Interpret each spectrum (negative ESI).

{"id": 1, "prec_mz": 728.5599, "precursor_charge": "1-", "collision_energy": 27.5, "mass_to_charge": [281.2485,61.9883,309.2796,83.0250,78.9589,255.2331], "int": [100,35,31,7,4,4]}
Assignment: The ion is C41H79NO7P-. Likely class: Glycerophospholipids. Estimated probability 1.00.
Fragment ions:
- 78.9589 O3P-
- 281.2485 C18H33O2-
- 309.2796 C20H37O2-

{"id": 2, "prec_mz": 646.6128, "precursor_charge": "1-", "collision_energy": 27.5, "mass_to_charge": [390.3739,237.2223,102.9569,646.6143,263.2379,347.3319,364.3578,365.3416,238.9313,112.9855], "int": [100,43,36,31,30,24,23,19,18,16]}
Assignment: The ion is C42H80NO3-. Likely class: Sphingolipids. Estimated probability 1.00.
Fragment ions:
- 237.2223 C16H29O-
- 263.2379 C18H31O-
- 347.3319 C24H43O-
- 364.3578 C24H46NO-
- 365.3416 C24H45O2-
- 390.3739 C26H48NO-
- 646.6143 precursor

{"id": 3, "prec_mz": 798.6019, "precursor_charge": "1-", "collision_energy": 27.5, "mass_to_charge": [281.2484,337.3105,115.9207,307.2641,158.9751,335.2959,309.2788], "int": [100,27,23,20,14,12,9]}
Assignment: Likely formula C45H86NO8P ([M-H]-, ion C45H85NO8P-). Likely class: Glycerophospholipids. Estimated probability 0.96.
Fragment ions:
- 281.2484 C18H33O2-
- 307.2641 C20H35O2-
- 309.2788 C20H37O2-
- 335.2959 C22H39O2-
- 337.3105 C22H41O2-

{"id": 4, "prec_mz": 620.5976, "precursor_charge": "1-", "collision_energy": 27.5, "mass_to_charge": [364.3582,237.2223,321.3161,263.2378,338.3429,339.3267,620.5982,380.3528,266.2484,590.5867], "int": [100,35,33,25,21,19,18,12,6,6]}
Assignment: [M-H]- of C40H79NO3. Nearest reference: Cer 40:1;O2; the fit is partial. (ceramide).
Fragment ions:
- 237.2223 C16H29O-
- 263.2378 C18H31O-
- 266.2484 C17H32NO-
- 321.3161 C22H41O-
- 338.3429 C22H44NO-
- 339.3267 C22H43O2-
- 364.3582 C24H46NO-
- 380.3528 C24H46NO2-
- 590.5867 C39H76NO2- loss of CH2O
- 620.5982 precursor

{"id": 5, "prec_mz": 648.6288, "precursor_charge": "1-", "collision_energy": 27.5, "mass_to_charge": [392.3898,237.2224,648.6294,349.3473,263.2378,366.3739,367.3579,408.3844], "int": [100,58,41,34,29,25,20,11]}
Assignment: Tentative: Cer 42:1;O2 (C42H83NO3, [M-H]-). Compound class: ceramide.
Fragment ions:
- 237.2224 C16H29O-
- 263.2378 C18H31O-
- 349.3473 C24H45O-
- 366.3739 C24H48NO-
- 367.3579 C24H47O2-
- 392.3898 C26H50NO-
- 408.3844 C26H50NO2-
- 648.6294 precursor

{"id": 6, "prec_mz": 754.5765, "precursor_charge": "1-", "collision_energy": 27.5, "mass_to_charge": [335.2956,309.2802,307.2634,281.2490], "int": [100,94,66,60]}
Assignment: Likely formula C43H82NO7P ([M-H]-, ion C43H81NO7P-). Likely class: Glycerophospholipids. Estimated probability 0.99.
Fragment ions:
- 281.2490 C18H33O2-
- 307.2634 C20H35O2-
- 309.2802 C20H37O2-
- 335.2956 C22H39O2-

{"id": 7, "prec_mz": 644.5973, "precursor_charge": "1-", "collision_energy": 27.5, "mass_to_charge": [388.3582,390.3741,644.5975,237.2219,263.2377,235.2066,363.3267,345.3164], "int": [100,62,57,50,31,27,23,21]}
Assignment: The ion is C42H78NO3-. Likely class: Sphingolipids. Estimated probability 1.00.
Fragment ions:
- 235.2066 C16H27O-
- 237.2219 C16H29O-
- 263.2377 C18H31O-
- 345.3164 C24H41O-
- 363.3267 C24H43O2-
- 388.3582 C26H46NO-
- 390.3741 C26H48NO-
- 644.5975 precursor

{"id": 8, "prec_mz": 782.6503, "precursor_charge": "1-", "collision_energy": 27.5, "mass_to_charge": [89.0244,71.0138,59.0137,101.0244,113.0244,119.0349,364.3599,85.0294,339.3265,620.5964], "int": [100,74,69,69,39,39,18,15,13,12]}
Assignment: [M-H]- of HexCer 40:1;O2, C46H89NO8. Estimated probability 0.91.
Fragment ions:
- 59.0137 C2H3O2-
- 71.0138 C3H3O2-
- 85.0294 C4H5O2-
- 89.0244 C3H5O3-
- 101.0244 C4H5O3-
- 113.0244 C5H5O3-
- 119.0349 C4H7O4-
- 339.3265 C22H43O2-
- 620.5964 C40H78NO3-

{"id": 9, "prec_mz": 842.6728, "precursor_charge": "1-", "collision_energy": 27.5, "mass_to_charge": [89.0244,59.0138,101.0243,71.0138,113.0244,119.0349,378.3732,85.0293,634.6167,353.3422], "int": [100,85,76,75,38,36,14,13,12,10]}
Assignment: Likely formula C47H91NO8 ([M+HCOO]-, ion C48H92NO10-). Estimated probability 0.93.
Fragment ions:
- 59.0138 C2H3O2-
- 71.0138 C3H3O2-
- 85.0293 C4H5O2-
- 89.0244 C3H5O3-
- 101.0243 C4H5O3-
- 113.0244 C5H5O3-
- 119.0349 C4H7O4-
- 353.3422 C23H45O2-
- 378.3732 C25H48NO-

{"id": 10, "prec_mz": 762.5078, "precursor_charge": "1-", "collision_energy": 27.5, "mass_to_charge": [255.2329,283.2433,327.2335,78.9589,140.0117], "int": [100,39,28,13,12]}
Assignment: [M-H]- of PE 16:0_22:6, C43H74NO8P (rule-based lipid annotation).
Fragment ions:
- 78.9589 O3P-
- 140.0117 C2H7NO4P-
- 255.2329 C16H31O2-
- 283.2433 C21H31-
- 327.2335 C22H31O2-

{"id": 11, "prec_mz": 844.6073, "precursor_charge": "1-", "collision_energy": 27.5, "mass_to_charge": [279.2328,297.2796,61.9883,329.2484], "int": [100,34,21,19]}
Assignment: The ion is C46H87NO10P-. Likely class: Glycerophospholipids. Estimated probability 0.95.
Fragment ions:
- 279.2328 C18H31O2-
- 297.2796 C19H37O2-
- 329.2484 C22H33O2-

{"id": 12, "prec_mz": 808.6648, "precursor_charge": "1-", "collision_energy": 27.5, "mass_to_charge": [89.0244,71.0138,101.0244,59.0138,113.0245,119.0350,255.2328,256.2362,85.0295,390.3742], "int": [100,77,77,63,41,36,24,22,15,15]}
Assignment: Likely formula C48H91NO8 ([M-H]-, ion C48H90NO8-). Estimated probability 0.91.
Fragment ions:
- 59.0138 C2H3O2-
- 71.0138 C3H3O2-
- 85.0295 C4H5O2-
- 89.0244 C3H5O3-
- 101.0244 C4H5O3-
- 113.0245 C5H5O3-
- 119.0350 C4H7O4-
- 255.2328 C16H31O2-
- 390.3742 C26H48NO-

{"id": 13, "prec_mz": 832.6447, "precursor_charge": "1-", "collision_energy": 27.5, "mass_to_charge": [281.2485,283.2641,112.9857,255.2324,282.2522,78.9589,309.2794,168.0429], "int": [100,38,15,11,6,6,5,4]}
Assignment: The ion is C46H91NO9P-. Likely class: Glycerophospholipids. Estimated probability 0.91.
Fragment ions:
- 78.9589 O3P-
- 255.2324 C16H31O2-
- 281.2485 C18H33O2-
- 283.2641 C18H35O2-
- 309.2794 C20H37O2-

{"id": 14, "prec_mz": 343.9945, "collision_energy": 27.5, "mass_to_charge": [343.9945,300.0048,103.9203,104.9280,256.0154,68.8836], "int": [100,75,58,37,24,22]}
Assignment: No annotation.

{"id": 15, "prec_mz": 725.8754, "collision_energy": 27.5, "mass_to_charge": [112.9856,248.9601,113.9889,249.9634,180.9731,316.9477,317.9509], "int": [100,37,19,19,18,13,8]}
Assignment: No confident match or formula.

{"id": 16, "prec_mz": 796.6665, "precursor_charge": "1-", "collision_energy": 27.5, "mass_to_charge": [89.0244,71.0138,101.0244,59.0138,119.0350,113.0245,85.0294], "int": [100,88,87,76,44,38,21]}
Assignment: Likely formula C47H91NO8 ([M-H]-, ion C47H90NO8-). Estimated probability 0.95.
Fragment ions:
- 59.0138 C2H3O2-
- 71.0138 C3H3O2-
- 85.0294 C4H5O2-
- 89.0244 C3H5O3-
- 101.0244 C4H5O3-
- 113.0245 C5H5O3-
- 119.0350 C4H7O4-
